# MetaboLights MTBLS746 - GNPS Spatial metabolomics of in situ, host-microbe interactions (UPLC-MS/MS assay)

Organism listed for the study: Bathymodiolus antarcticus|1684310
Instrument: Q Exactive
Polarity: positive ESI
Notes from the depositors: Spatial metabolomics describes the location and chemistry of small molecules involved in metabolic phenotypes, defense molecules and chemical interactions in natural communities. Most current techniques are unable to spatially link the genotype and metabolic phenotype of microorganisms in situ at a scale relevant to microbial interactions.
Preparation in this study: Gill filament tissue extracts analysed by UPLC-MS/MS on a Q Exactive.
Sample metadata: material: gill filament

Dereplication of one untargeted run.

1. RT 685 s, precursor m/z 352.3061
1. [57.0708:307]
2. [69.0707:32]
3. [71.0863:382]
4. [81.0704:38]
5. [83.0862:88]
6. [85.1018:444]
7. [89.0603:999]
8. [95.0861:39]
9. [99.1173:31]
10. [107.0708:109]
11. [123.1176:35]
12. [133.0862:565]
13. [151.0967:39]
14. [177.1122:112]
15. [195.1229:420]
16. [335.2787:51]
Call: C18H42NO5+; most likely C18H38O5 as [M+NH4]+. No structure assigned. Likely class: Organooxygen compounds.
Peak formulas, by exact mass: 195.1229 C8H19O5+; 107.0708 C4H11O3+; 85.1018 C6H13+; 83.0862 C6H11+; 71.0863 C5H11+; 57.0708 C4H9+
Chance of each structure for C18H38O5 [M+NH4]+: 2-[2-[2-(2-decoxyethoxy)ethoxy]ethoxy]ethanol, CCCCCCCCCCOCCOCCOCCOCCO, p=0.44; 2-[2-[2-[2-(8-methylnonoxy)ethoxy]ethoxy]ethoxy]ethanol, CC(C)CCCCCCCOCCOCCOCCOCCO, p=0.04; other, p=0.52

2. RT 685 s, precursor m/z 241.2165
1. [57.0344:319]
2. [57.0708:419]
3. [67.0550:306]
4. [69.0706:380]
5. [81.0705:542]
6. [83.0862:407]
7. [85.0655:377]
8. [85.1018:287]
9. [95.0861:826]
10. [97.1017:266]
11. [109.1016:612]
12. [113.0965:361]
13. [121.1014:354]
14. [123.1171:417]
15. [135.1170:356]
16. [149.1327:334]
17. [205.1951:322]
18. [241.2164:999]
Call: Composition C15H29O2+; not identified further.
Peak formulas, by exact mass: 241.2164 C15H29O2+ precursor; 205.1951 C15H25+; 123.1171 C9H15+; 121.1014 C9H13+; 113.0965 C7H13O+; 109.1016 C8H13+; 97.1017 C7H13+; 95.0861 C7H11+; 85.1018 C6H13+; 85.0655 C5H9O+; 83.0862 C6H11+; 81.0705 C6H9+; 69.0706 C5H9+; 67.0550 C5H7+; 57.0708 C4H9+; 57.0344 C3H5O+

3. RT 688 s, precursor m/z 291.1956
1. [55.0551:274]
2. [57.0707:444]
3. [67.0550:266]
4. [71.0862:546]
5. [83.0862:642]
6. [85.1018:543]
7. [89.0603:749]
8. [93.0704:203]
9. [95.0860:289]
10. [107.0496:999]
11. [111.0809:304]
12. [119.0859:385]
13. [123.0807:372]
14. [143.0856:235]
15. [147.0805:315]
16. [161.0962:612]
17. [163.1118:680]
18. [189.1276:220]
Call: Composition C18H27O3+; not identified further.
Peak formulas, by exact mass: 189.1276 C13H17O+; 163.1118 C11H15O+; 161.0962 C11H13O+; 147.0805 C10H11O+; 143.0856 C11H11+; 123.0807 C8H11O+; 119.0859 C9H11+; 111.0809 C7H11O+; 107.0496 C7H7O+; 95.0860 C7H11+; 93.0704 C7H9+; 85.1018 C6H13+; 83.0862 C6H11+; 71.0862 C5H11+; 67.0550 C5H7+; 57.0707 C4H9+; 55.0551 C4H7+

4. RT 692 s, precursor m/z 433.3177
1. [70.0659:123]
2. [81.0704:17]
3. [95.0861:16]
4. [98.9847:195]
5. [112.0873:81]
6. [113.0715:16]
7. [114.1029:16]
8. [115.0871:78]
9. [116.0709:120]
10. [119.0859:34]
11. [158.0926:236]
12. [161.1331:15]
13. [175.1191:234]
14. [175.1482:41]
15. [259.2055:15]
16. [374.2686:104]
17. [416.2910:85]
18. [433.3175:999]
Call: C24H41N4O3+; most likely C24H40N4O3 as [M+H]+. No structure assigned. Likely class: Carboxylic acids and derivatives.
Peak formulas, by exact mass: 433.3175 C24H41N4O3+ precursor; 416.2910 C24H38N3O3+; 374.2686 C21H34N4O2+•; 175.1482 C13H19+; 175.1191 C6H15N4O2+; 161.1331 C12H17+; 158.0926 C6H12N3O2+; 119.0859 C9H11+; 116.0709 C5H10NO2+; 115.0871 C5H11N2O+; 114.1029 C5H12N3+; 113.0715 C5H9N2O+; 112.0873 C5H10N3+; 95.0861 C7H11+; 81.0704 C6H9+; 70.0659 C4H8N+

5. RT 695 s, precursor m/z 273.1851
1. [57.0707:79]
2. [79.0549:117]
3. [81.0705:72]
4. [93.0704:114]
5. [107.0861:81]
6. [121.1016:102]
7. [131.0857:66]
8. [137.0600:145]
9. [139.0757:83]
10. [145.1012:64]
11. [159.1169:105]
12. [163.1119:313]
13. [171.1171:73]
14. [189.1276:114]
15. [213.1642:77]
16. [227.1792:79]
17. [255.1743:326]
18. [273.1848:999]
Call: Composition C18H25O2+; not identified further.
Peak formulas, by exact mass: 273.1848 C18H25O2+ precursor; 255.1743 C18H23O+; 213.1642 C16H21+; 189.1276 C13H17O+; 171.1171 C13H15+; 163.1119 C11H15O+; 159.1169 C12H15+; 145.1012 C11H13+; 139.0757 C8H11O2+; 137.0600 C8H9O2+; 131.0857 C10H11+; 121.1016 C9H13+; 107.0861 C8H11+; 93.0704 C7H9+; 81.0705 C6H9+; 79.0549 C6H7+; 57.0707 C4H9+

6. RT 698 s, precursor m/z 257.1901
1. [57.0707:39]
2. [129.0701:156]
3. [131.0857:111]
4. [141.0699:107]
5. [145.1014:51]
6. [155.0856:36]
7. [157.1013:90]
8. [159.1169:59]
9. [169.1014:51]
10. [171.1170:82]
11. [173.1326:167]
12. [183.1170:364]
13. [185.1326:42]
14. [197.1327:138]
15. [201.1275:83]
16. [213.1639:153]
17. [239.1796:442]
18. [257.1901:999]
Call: Composition C18H25O+; not identified further.
Peak formulas, by exact mass: 257.1901 C18H25O+ precursor; 239.1796 C18H23+; 213.1639 C16H21+; 201.1275 C14H17O+; 197.1327 C15H17+; 185.1326 C14H17+; 183.1170 C14H15+; 173.1326 C13H17+; 171.1170 C13H15+; 169.1014 C13H13+; 159.1169 C12H15+; 157.1013 C12H13+; 155.0856 C12H11+; 145.1014 C11H13+; 141.0699 C11H9+; 131.0857 C10H11+; 129.0701 C10H9+; 57.0707 C4H9+

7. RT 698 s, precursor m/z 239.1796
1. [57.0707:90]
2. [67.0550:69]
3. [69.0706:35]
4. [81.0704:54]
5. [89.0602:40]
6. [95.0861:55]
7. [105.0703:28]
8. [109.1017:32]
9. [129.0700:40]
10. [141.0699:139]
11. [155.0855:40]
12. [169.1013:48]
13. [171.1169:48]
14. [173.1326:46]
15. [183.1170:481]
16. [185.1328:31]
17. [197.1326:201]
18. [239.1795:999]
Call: Composition C18H23+; not identified further.
Peak formulas, by exact mass: 239.1795 C18H23+ precursor; 197.1326 C15H17+; 185.1328 C14H17+; 183.1170 C14H15+; 173.1326 C13H17+; 171.1169 C13H15+; 169.1013 C13H13+; 155.0855 C12H11+; 141.0699 C11H9+; 129.0700 C10H9+; 109.1017 C8H13+; 105.0703 C8H9+; 95.0861 C7H11+; 81.0704 C6H9+; 69.0706 C5H9+; 67.0550 C5H7+; 57.0707 C4H9+

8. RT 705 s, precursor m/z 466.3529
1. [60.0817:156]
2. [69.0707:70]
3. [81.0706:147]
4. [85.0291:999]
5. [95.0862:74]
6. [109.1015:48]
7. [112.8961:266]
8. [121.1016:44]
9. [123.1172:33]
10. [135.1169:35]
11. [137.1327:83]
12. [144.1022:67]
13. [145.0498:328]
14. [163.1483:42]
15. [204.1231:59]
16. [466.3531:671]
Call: Level 3: CAR 20:3;O | C27H47NO5 | [M+H]+.
Peak formulas, by exact mass: 466.3531 C27H48NO5+ precursor; 204.1231 C9H18NO4+; 163.1483 C12H19+; 145.0498 C6H9O4+; 144.1022 C7H14NO2+; 137.1327 C10H17+; 121.1016 C9H13+; 109.1015 C8H13+; 95.0862 C7H11+; 85.0291 C4H5O2+; 81.0706 C6H9+; 69.0707 C5H9+; 60.0817 C3H10N+

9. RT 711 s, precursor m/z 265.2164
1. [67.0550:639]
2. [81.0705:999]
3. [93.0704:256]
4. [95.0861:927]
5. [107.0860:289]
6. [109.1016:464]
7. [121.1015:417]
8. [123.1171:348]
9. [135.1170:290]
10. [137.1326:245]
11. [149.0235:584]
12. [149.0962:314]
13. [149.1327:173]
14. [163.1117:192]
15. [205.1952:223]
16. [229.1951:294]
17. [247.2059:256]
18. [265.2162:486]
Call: Composition C17H29O2+; not identified further. Likely class: Fatty Acyls.
Peak formulas, by exact mass: 265.2162 C17H29O2+ precursor; 247.2059 C17H27O+; 229.1951 C17H25+; 205.1952 C15H25+; 163.1117 C11H15O+; 149.1327 C11H17+; 149.0962 C10H13O+; 137.1326 C10H17+; 135.1170 C10H15+; 123.1171 C9H15+; 121.1015 C9H13+; 109.1016 C8H13+; 107.0860 C8H11+; 95.0861 C7H11+; 93.0704 C7H9+; 81.0705 C6H9+; 67.0550 C5H7+

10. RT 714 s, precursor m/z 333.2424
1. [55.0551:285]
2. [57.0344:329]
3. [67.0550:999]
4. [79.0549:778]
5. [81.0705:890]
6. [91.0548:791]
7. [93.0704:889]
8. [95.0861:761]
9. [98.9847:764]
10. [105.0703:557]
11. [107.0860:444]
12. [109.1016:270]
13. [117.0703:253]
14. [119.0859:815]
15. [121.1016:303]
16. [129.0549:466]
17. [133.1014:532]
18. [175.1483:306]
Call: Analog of *OCC1CO1 with * = one 20:4 acyl chain; mass difference -28.0313, -C2H4. Likely C21H32O3, observed as [M+H]+. Most simply C2H4 fewer (chain two carbons shorter), position undetermined. The link is tentative.
Peak formulas, by exact mass: 175.1483 C13H19+; 133.1014 C10H13+; 129.0549 C6H9O3+; 121.1016 C9H13+; 119.0859 C9H11+; 117.0703 C9H9+; 109.1016 C8H13+; 107.0860 C8H11+; 105.0703 C8H9+; 95.0861 C7H11+; 93.0704 C7H9+; 91.0548 C7H7+; 81.0705 C6H9+; 79.0549 C6H7+; 67.0550 C5H7+; 57.0344 C3H5O+; 55.0551 C4H7+

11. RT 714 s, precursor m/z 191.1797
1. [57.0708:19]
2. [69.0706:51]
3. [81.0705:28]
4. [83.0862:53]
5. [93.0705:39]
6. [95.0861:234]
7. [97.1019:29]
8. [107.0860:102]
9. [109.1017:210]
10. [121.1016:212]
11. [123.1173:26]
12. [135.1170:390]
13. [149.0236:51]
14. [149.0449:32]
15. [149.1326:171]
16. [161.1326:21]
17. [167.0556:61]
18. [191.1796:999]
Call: Composition C14H23+; not identified further.
Peak formulas, by exact mass: 191.1796 C14H23+ precursor; 161.1326 C12H17+; 149.1326 C11H17+; 135.1170 C10H15+; 123.1173 C9H15+; 121.1016 C9H13+; 109.1017 C8H13+; 107.0860 C8H11+; 97.1019 C7H13+; 95.0861 C7H11+; 93.0705 C7H9+; 83.0862 C6H11+; 81.0705 C6H9+; 69.0706 C5H9+; 57.0708 C4H9+

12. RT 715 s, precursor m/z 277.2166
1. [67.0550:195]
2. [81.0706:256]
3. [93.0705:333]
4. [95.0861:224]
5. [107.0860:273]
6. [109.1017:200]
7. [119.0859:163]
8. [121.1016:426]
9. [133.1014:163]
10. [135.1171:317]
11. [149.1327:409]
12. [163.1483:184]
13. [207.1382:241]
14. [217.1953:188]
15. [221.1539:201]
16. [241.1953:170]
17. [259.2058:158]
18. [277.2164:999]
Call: Composition C18H29O2+; not identified further.
Peak formulas, by exact mass: 277.2164 C18H29O2+ precursor; 259.2058 C18H27O+; 241.1953 C18H25+; 221.1539 C14H21O2+; 217.1953 C16H25+; 207.1382 C13H19O2+; 163.1483 C12H19+; 149.1327 C11H17+; 135.1171 C10H15+; 133.1014 C10H13+; 121.1016 C9H13+; 119.0859 C9H11+; 109.1017 C8H13+; 107.0860 C8H11+; 95.0861 C7H11+; 93.0705 C7H9+; 81.0706 C6H9+; 67.0550 C5H7+

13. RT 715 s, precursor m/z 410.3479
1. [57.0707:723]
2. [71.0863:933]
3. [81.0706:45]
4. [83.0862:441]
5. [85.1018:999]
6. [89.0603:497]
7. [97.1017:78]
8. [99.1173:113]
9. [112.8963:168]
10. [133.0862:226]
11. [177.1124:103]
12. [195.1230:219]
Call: C21H48NO6+; most likely C21H44O6 as [M+NH4]+. No structure assigned. Likely class: Organooxygen compounds.
Peak formulas, by exact mass: 195.1230 C8H19O5+; 99.1173 C7H15+; 97.1017 C7H13+; 85.1018 C6H13+; 83.0862 C6H11+; 81.0706 C6H9+; 71.0863 C5H11+; 57.0707 C4H9+
Chance of each structure for C21H44O6 [M+NH4]+: CCCCCCCCCCOCC(C)OCCOCCOCCOCCO (in silico), p=0.09; CCCCCCCCCCOCCCOCCOCCOCCOCCO (in silico), p=0.05; other, p=0.86

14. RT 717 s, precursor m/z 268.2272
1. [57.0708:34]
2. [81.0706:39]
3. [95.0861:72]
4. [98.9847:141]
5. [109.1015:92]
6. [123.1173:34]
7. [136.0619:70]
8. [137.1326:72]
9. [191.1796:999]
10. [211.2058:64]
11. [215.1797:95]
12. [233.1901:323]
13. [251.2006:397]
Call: Composition C16H30NO2+; not identified further.
Peak formulas, by exact mass: 251.2006 C16H27O2+; 233.1901 C16H25O+; 215.1797 C16H23+; 211.2058 C14H27O+; 191.1796 C14H23+; 137.1326 C10H17+; 109.1015 C8H13+; 95.0861 C7H11+

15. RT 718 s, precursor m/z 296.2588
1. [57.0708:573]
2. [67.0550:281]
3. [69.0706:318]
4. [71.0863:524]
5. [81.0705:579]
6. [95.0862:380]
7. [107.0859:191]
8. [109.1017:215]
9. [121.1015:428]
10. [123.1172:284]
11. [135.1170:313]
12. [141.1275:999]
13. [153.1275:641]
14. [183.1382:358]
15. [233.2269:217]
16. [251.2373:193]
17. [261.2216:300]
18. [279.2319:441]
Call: Composition C18H34NO2+; not identified further.
Peak formulas, by exact mass: 261.2216 C18H29O+; 251.2373 C17H31O+; 233.2269 C17H29+; 183.1382 C11H19O2+; 153.1275 C10H17O+; 141.1275 C9H17O+; 135.1170 C10H15+; 123.1172 C9H15+; 121.1015 C9H13+; 109.1017 C8H13+; 107.0859 C8H11+; 95.0862 C7H11+; 81.0705 C6H9+; 71.0863 C5H11+; 69.0706 C5H9+; 67.0550 C5H7+; 57.0708 C4H9+

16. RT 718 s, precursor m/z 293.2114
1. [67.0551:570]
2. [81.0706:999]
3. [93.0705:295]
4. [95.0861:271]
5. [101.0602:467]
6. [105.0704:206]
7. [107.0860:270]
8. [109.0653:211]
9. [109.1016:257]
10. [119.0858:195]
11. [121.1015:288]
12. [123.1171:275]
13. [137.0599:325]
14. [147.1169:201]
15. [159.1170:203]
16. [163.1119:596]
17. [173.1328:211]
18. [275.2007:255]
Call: Composition C18H29O3+; not identified further. Likely class: Fatty Acyls.
Peak formulas, by exact mass: 275.2007 C18H27O2+; 173.1328 C13H17+; 163.1119 C11H15O+; 159.1170 C12H15+; 147.1169 C11H15+; 137.0599 C8H9O2+; 123.1171 C9H15+; 121.1015 C9H13+; 119.0858 C9H11+; 109.1016 C8H13+; 109.0653 C7H9O+; 107.0860 C8H11+; 105.0704 C8H9+; 101.0602 C5H9O2+; 95.0861 C7H11+; 93.0705 C7H9+; 81.0706 C6H9+; 67.0551 C5H7+

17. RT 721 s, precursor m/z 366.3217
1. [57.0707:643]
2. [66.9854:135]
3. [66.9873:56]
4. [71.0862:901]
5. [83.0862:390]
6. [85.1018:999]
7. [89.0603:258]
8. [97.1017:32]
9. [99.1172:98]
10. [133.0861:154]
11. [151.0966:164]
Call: C19H44NO5+; most likely C19H40O5 as [M+NH4]+. No structure assigned. Likely class: Organooxygen compounds.
Peak formulas, by exact mass: 151.0966 C6H15O4+; 99.1172 C7H15+; 85.1018 C6H13+; 83.0862 C6H11+; 71.0862 C5H11+; 57.0707 C4H9+
Chance of each structure for C19H40O5 [M+NH4]+: 2-[2-[2-(2-undecoxyethoxy)ethoxy]ethoxy]ethanol, CCCCCCCCCCCOCCOCCOCCOCCO, p=0.11; CCCCCCCCCCOCC(C)OCCOCCOCCO (in silico), p=0.06; 2-[2-[2-[2-(3-methyldecoxy)ethoxy]ethoxy]ethoxy]ethanol, CCCCCCCC(C)CCOCCOCCOCCOCCO, p=0.05; 2-[2-[2-[2-(4-methyldecoxy)ethoxy]ethoxy]ethoxy]ethanol, CCCCCCC(C)CCCOCCOCCOCCOCCO, p=0.04; other, p=0.74

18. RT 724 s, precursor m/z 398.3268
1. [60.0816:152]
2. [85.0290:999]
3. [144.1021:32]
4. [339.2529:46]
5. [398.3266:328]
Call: Composition C23H44NO4+; not identified further. Likely class: Fatty Acyls.
Peak formulas, by exact mass: 398.3266 C23H44NO4+ precursor; 85.0290 C4H5O2+; 60.0816 C3H10N+

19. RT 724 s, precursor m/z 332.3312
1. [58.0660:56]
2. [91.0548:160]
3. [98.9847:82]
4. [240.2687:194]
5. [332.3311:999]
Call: Benzyl-dimethyl-tetradecylammonium, CCCCCCCCCCCCCC[N+](C)(C)Cc1ccccc1 or a close isomer (C23H42N, [M]+). Likely class: Benzene and substituted derivatives.
Peak formulas, by exact mass: 332.3311 C23H42N+ precursor; 240.2687 C16H34N+; 91.0548 C7H7+; 58.0660 C3H8N+
Chance of each structure for C23H42N [M]+: Benzyl-dimethyl-tetradecylammonium, CCCCCCCCCCCCCC[N+](C)(C)Cc1ccccc1, p=0.97; other, p=0.03

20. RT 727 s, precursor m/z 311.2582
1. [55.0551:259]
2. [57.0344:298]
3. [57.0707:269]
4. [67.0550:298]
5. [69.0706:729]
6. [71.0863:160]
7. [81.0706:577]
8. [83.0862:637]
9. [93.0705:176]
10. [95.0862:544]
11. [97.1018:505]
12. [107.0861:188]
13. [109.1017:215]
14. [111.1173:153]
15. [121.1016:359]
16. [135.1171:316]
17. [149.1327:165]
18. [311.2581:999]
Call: Composition C19H35O3+; not identified further. Likely class: Glycerolipids.
Peak formulas, by exact mass: 311.2581 C19H35O3+ precursor; 149.1327 C11H17+; 135.1171 C10H15+; 121.1016 C9H13+; 111.1173 C8H15+; 109.1017 C8H13+; 107.0861 C8H11+; 97.1018 C7H13+; 95.0862 C7H11+; 93.0705 C7H9+; 83.0862 C6H11+; 81.0706 C6H9+; 71.0863 C5H11+; 69.0706 C5H9+; 67.0550 C5H7+; 57.0707 C4H9+; 57.0344 C3H5O+; 55.0551 C4H7+
